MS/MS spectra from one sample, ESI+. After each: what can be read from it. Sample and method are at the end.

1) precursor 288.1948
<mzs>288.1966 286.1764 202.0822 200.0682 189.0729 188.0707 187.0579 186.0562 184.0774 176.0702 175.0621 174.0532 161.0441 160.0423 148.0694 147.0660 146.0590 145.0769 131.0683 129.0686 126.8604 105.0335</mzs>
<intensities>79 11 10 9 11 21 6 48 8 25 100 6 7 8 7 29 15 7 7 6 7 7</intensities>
Composition C18H26NO2+; not identified further. RT = 7.4 min

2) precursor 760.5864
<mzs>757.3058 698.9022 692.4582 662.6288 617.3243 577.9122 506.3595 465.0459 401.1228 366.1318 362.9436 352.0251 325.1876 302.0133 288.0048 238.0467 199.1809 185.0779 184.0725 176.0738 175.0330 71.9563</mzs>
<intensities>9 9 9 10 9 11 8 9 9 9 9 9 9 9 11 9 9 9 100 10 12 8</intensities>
Level 3: PC 34:1 | C42H82NO8P | [M+H]+. RT = 8.2 min

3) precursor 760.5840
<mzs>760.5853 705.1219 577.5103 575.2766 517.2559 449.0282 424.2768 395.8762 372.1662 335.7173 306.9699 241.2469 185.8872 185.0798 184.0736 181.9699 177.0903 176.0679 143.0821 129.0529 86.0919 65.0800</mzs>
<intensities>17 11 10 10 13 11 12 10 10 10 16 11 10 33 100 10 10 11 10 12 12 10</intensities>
Lipid: PC 34:1 (C42H82NO8P, [M+H]+). RT = 8.7 min

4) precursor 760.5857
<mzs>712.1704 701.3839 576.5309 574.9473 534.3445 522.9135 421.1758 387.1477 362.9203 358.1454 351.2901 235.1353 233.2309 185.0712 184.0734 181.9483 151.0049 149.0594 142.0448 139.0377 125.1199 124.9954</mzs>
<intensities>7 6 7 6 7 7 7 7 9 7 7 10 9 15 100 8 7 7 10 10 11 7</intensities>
Level 3: PC 34:1 | C42H82NO8P | [M+H]+. RT = 8.8 min

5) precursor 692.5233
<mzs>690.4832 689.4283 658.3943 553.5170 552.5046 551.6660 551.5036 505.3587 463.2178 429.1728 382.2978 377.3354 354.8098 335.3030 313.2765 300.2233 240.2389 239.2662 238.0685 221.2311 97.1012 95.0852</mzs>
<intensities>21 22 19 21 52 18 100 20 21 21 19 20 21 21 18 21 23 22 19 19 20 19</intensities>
Fragments are those of a phosphatidylethanolamine. Mass fits PE 32:0, C37H74NO8P, as [M+H]+. RT = 9.3 min

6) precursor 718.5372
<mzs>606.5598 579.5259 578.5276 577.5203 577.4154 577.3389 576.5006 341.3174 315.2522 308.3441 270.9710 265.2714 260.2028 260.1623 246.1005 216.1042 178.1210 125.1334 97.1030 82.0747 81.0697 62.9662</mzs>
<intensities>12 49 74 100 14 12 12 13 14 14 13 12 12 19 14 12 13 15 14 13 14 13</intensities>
Fragments are those of a phosphatidylethanolamine. Mass fits PE 34:1, C39H76NO8P, as [M+H]+. RT = 9.7 min

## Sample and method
Study organism: Homo sapiens
Mass spectrometer: maXis
Preparation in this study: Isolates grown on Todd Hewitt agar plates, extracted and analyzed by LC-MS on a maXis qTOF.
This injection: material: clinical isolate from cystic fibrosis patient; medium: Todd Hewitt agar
Data set: CF Strains Todd Hewitt Agar
